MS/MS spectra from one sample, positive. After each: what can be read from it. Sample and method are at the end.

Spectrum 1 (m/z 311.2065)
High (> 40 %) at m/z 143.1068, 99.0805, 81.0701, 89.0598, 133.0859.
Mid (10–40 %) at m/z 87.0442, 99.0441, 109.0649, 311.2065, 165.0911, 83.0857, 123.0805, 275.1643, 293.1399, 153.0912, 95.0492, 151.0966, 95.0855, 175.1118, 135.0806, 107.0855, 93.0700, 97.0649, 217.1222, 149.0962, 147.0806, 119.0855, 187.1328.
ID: C14H31O7+; most likely C14H30O7 as [M+H]+. No structure assigned. Eluted at 4.2 min.
Fragment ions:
- 81.0701 C6H9+
- 83.0857 C6H11+
- 87.0442 C4H7O2+
- 89.0598 C4H9O2+
- 93.0700 C7H9+
- 95.0492 C6H7O+
- 95.0855 C7H11+
- 97.0649 C6H9O+
- 99.0441 C5H7O2+
- 99.0805 C6H11O+
- 107.0855 C8H11+
- 109.0649 C7H9O+
- 119.0855 C9H11+
- 143.1068 C8H15O2+
- 147.0806 C10H11O+
- 151.0966 C6H15O4+
- 153.0912 C9H13O2+
- 165.0911 C10H13O2+
- 311.2065 C14H31O7+ (precursor)

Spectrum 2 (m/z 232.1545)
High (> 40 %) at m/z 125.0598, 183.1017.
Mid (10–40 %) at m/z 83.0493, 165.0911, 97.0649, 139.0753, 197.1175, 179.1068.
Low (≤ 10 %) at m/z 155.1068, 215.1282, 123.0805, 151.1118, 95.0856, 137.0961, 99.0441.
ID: The ion is C11H22NO4+. Eluted at 4.3 min.
Fragment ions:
- 83.0493 C5H7O+
- 95.0856 C7H11+
- 97.0649 C6H9O+
- 99.0441 C5H7O2+
- 125.0598 C7H9O2+
- 137.0961 C9H13O+ (loss of C2H9NO3)
- 139.0753 C8H11O2+ (loss of C3H11NO2)
- 151.1118 C10H15O+ (loss of CH7NO3)
- 155.1068 C9H15O2+ (loss of C2H7NO2)
- 165.0911 C10H13O2+ (loss of CH9NO2)
- 179.1068 C11H15O2+ (loss of 2 H2O + NH3)
- 183.1017 C10H15O3+ (loss of CH7NO)
- 197.1175 C11H17O3+ (loss of H2O + NH3)
- 215.1282 C11H19O4+ (loss of NH3)

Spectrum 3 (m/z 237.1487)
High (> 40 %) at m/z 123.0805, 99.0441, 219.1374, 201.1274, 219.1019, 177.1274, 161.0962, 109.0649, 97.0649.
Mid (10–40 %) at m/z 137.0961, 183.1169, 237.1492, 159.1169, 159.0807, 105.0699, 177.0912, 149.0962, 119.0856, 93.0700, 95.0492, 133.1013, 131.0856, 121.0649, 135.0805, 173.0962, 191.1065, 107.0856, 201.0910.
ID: The ion is C14H21O3+. Eluted at 4.3 min.
Fragment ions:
- 93.0700 C7H9+
- 95.0492 C6H7O+
- 97.0649 C6H9O+
- 99.0441 C5H7O2+
- 105.0699 C8H9+
- 107.0856 C8H11+
- 109.0649 C7H9O+
- 119.0856 C9H11+
- 121.0649 C8H9O+
- 131.0856 C10H11+
- 137.0961 C9H13O+
- 159.0807 C11H11O+ (loss of C3H10O2)
- 159.1169 C12H15+ (loss of C2H6O3)
- 161.0962 C11H13O+ (loss of C3H8O2)
- 173.0962 C12H13O+ (loss of C2H8O2)
- 177.0912 C11H13O2+ (loss of C3H8O)
- 177.1274 C12H17O+ (loss of C2H4O2)
- 183.1169 C14H15+ (loss of 3 H2O)
- 191.1065 C12H15O2+ (loss of C2H6O)
- 201.1274 C14H17O+ (loss of 2 H2O)
- 219.1374 C14H19O2+ (loss of H2O)
- 237.1492 C14H21O3+ (precursor)
Possible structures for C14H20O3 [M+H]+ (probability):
- CC(=O)C=C(C)C12OOC(C=C1C)CC2(C)C (18%)
- something else (82%)

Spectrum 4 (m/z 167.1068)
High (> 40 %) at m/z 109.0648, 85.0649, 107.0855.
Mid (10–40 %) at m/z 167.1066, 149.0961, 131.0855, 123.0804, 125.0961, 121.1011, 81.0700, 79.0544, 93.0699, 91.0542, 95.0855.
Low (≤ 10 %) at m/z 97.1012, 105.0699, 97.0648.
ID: The ion is C10H15O2+. Eluted at 4.3 min.
Fragment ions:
- 79.0544 C6H7+ (loss of C4H8O2)
- 81.0700 C6H9+ (loss of C4H6O2)
- 85.0649 C5H9O+ (loss of C5H6O)
- 91.0542 C7H7+ (loss of C3H8O2)
- 93.0699 C7H9+ (loss of C3H6O2)
- 95.0855 C7H11+ (loss of C3H4O2)
- 97.0648 C6H9O+ (loss of C4H6O)
- 97.1012 C7H13+ (loss of C3H2O2)
- 105.0699 C8H9+ (loss of C2H6O2)
- 107.0855 C8H11+ (loss of C2H4O2)
- 109.0648 C7H9O+ (loss of C3H6O)
- 125.0961 C8H13O+ (loss of C2H2O)
- 131.0855 C10H11+ (loss of 2 H2O)
- 167.1066 C10H15O2+ (precursor)

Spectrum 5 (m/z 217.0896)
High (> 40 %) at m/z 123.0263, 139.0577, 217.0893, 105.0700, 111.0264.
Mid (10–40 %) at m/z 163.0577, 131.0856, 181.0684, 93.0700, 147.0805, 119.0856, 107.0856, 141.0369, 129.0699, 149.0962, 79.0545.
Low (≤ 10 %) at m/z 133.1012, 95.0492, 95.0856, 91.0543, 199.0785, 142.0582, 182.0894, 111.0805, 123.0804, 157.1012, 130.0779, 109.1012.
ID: Tentative composition C10H17O3S+. Eluted at 4.3 min.
Fragment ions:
- 79.0545 C6H7+
- 91.0543 C7H7+
- 93.0700 C7H9+
- 95.0492 C6H7O+
- 95.0856 C7H11+
- 105.0700 C8H9+
- 107.0856 C8H11+
- 109.1012 C8H13+
- 111.0264 C6H7S+
- 111.0805 C7H11O+
- 119.0856 C9H11+ (loss of CH6O3S)
- 123.0263 C7H7S+ (loss of C3H10O3)
- 129.0699 C10H9+ (loss of H8O3S)
- 131.0856 C10H11+ (loss of H6O3S)
- 139.0577 C8H11S+ (loss of C2H6O3)
- 141.0369 C7H9OS+ (loss of C3H8O2)
- 147.0805 C10H11O+ (loss of H6O2S)
- 163.0577 C10H11S+ (loss of 3 H2O)
- 181.0684 C10H13OS+ (loss of 2 H2O)
- 199.0785 C10H15O2S+ (loss of H2O)
- 217.0893 C10H17O3S+ (precursor)

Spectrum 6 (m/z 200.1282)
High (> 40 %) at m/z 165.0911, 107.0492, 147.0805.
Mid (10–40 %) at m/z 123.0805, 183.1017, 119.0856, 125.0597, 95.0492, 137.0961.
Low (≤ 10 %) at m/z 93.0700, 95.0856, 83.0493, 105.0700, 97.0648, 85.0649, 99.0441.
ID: The ion is C10H18NO3+. Eluted at 4.3 min.
Fragment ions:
- 83.0493 C5H7O+
- 85.0649 C5H9O+
- 93.0700 C7H9+
- 95.0492 C6H7O+
- 95.0856 C7H11+
- 97.0648 C6H9O+
- 99.0441 C5H7O2+
- 105.0700 C8H9+ (loss of C2H9NO3)
- 107.0492 C7H7O+ (loss of C3H11NO2)
- 119.0856 C9H11+ (loss of CH7NO3)
- 125.0597 C7H9O2+ (loss of C3H9NO)
- 137.0961 C9H13O+ (loss of CH5NO2)
- 147.0805 C10H11O+ (loss of 2 H2O + NH3)
- 165.0911 C10H13O2+ (loss of H2O + NH3)
- 183.1017 C10H15O3+ (loss of NH3)

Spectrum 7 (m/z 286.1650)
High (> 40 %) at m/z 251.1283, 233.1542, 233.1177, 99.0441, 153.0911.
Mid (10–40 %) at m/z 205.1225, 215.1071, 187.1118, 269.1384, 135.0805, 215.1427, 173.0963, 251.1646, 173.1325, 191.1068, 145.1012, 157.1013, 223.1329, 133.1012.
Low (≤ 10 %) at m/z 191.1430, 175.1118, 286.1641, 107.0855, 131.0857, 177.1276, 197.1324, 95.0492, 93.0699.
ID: C14H24NO5+; most likely C14H20O5 as [M+NH4]+. No structure assigned. Eluted at 4.3 min.
Fragment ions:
- 93.0699 C7H9+
- 95.0492 C6H7O+
- 99.0441 C5H7O2+
- 107.0855 C8H11+
- 131.0857 C10H11+
- 153.0911 C9H13O2+
- 157.1013 C12H13+
- 173.0963 C12H13O+
- 173.1325 C13H17+
- 175.1118 C12H15O+
- 177.1276 C12H17O+
- 187.1118 C13H15O+ (loss of CH9NO4)
- 191.1068 C12H15O2+ (loss of C2H9NO3)
- 191.1430 C13H19O+ (loss of CH5NO4)
- 205.1225 C13H17O2+ (loss of CH7NO3)
- 215.1071 C14H15O2+ (loss of H9NO3)
- 223.1329 C13H19O3+ (loss of CH5NO2)
- 233.1177 C14H17O3+ (loss of 2 H2O + NH3)
- 251.1283 C14H19O4+ (loss of H2O + NH3)
- 269.1384 C14H21O5+ (loss of NH3)
- 286.1641 C14H24NO5+ (precursor)

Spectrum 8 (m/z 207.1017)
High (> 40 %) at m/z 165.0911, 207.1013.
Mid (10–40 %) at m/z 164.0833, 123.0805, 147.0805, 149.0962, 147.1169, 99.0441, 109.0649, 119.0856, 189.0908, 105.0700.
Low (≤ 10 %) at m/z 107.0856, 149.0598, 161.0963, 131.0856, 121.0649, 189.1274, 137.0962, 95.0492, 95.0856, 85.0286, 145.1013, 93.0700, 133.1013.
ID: The ion is C12H15O3+. Eluted at 4.3 min.
Fragment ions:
- 85.0286 C4H5O2+
- 93.0700 C7H9+
- 95.0492 C6H7O+
- 95.0856 C7H11+
- 99.0441 C5H7O2+
- 105.0700 C8H9+
- 107.0856 C8H11+
- 109.0649 C7H9O+ (loss of C5H6O2)
- 119.0856 C9H11+ (loss of C3H4O3)
- 121.0649 C8H9O+ (loss of C4H6O2)
- 131.0856 C10H11+ (loss of C2H4O3)
- 137.0962 C9H13O+ (loss of C3H2O2)
- 147.0805 C10H11O+ (loss of C2H4O2)
- 149.0598 C9H9O2+ (loss of C3H6O)
- 161.0963 C11H13O+ (loss of CH2O2)
- 164.0833 C10H12O2+•
- 165.0911 C10H13O2+ (loss of C2H2O)
- 189.0908 C12H13O2+ (loss of H2O)
- 207.1013 C12H15O3+ (precursor)

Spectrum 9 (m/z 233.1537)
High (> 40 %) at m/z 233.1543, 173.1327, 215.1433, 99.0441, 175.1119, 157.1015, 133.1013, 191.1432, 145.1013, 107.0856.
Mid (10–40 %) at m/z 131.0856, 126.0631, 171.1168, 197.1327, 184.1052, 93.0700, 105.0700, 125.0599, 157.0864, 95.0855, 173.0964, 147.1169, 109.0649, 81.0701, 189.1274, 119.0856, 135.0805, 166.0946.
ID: The ion is C15H21O2+. Eluted at 4.4 min.
Fragment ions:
- 81.0701 C6H9+
- 93.0700 C7H9+
- 95.0855 C7H11+
- 99.0441 C5H7O2+
- 105.0700 C8H9+
- 107.0856 C8H11+
- 109.0649 C7H9O+
- 119.0856 C9H11+
- 125.0599 C7H9O2+
- 131.0856 C10H11+
- 147.1169 C11H15+ (loss of C4H6O2)
- 157.1015 C12H13+ (loss of C3H8O2)
- 171.1168 C13H15+ (loss of C2H6O2)
- 173.0964 C12H13O+ (loss of C3H8O)
- 173.1327 C13H17+ (loss of C2H4O2)
- 175.1119 C12H15O+ (loss of C3H6O)
- 189.1274 C13H17O+ (loss of C2H4O)
- 191.1432 C13H19O+ (loss of C2H2O)
- 197.1327 C15H17+ (loss of 2 H2O)
- 215.1433 C15H19O+ (loss of H2O)
- 233.1543 C15H21O2+ (precursor)

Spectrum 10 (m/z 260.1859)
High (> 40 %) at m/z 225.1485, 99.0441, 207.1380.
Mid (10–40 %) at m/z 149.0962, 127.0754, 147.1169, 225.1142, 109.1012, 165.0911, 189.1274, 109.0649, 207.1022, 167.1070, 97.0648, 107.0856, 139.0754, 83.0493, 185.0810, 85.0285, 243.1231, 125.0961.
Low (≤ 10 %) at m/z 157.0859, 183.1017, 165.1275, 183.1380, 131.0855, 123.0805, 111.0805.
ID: C13H26NO4+; most likely C13H22O4 as [M+NH4]+. No structure assigned. Eluted at 4.4 min.
Fragment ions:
- 83.0493 C5H7O+
- 85.0285 C4H5O2+
- 97.0648 C6H9O+
- 99.0441 C5H7O2+
- 107.0856 C8H11+
- 109.0649 C7H9O+
- 109.1012 C8H13+
- 111.0805 C7H11O+
- 125.0961 C8H13O+
- 127.0754 C7H11O2+
- 131.0855 C10H11+
- 139.0754 C8H11O2+
- 147.1169 C11H15+
- 157.0859 C8H13O3+
- 165.0911 C10H13O2+ (loss of C3H13NO2)
- 165.1275 C11H17O+ (loss of C2H9NO3)
- 167.1070 C10H15O2+ (loss of C3H11NO2)
- 183.1017 C10H15O3+ (loss of C3H11NO)
- 183.1380 C11H19O2+ (loss of C2H7NO2)
- 189.1274 C13H17O+ (loss of H9NO3)
- 207.1380 C13H19O2+ (loss of 2 H2O + NH3)
- 225.1485 C13H21O3+ (loss of H2O + NH3)

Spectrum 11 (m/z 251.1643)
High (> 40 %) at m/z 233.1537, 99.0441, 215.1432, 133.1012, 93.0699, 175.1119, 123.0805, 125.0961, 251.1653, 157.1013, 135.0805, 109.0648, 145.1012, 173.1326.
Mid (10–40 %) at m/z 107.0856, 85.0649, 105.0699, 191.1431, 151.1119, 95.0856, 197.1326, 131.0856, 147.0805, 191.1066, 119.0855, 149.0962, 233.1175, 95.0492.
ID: The ion is C15H23O3+. Eluted at 4.4 min.
Fragment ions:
- 85.0649 C5H9O+
- 93.0699 C7H9+
- 95.0492 C6H7O+
- 95.0856 C7H11+
- 99.0441 C5H7O2+
- 105.0699 C8H9+
- 107.0856 C8H11+
- 109.0648 C7H9O+
- 119.0855 C9H11+
- 125.0961 C8H13O+
- 131.0856 C10H11+
- 147.0805 C10H11O+
- 151.1119 C10H15O+
- 157.1013 C12H13+ (loss of C3H10O3)
- 173.1326 C13H17+ (loss of C2H6O3)
- 175.1119 C12H15O+ (loss of C3H8O2)
- 191.1066 C12H15O2+ (loss of C3H8O)
- 191.1431 C13H19O+ (loss of C2H4O2)
- 197.1326 C15H17+ (loss of 3 H2O)
- 215.1432 C15H19O+ (loss of 2 H2O)
- 233.1537 C15H21O2+ (loss of H2O)
- 251.1653 C15H23O3+ (precursor)

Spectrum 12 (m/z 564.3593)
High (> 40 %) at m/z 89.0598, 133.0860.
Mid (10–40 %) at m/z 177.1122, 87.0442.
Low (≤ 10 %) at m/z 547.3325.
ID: dodecaethylene glycol, C24H50O13, [M+NH4]+, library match (level 2). SMILES OCCOCCOCCOCCOCCOCCOCCOCCOCCOCCOCCOCCO. Eluted at 4.4 min.
Fragment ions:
- 87.0442 C4H7O2+
- 89.0598 C4H9O2+ (piece *CCOCCO)
- 177.1122 C8H17O4+ (piece *CCOCCOCCOCCO)
- 547.3325 C24H51O13+ (loss of NH3)

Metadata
Source given for the study: environmental samples
Instrument: Q Exactive
Study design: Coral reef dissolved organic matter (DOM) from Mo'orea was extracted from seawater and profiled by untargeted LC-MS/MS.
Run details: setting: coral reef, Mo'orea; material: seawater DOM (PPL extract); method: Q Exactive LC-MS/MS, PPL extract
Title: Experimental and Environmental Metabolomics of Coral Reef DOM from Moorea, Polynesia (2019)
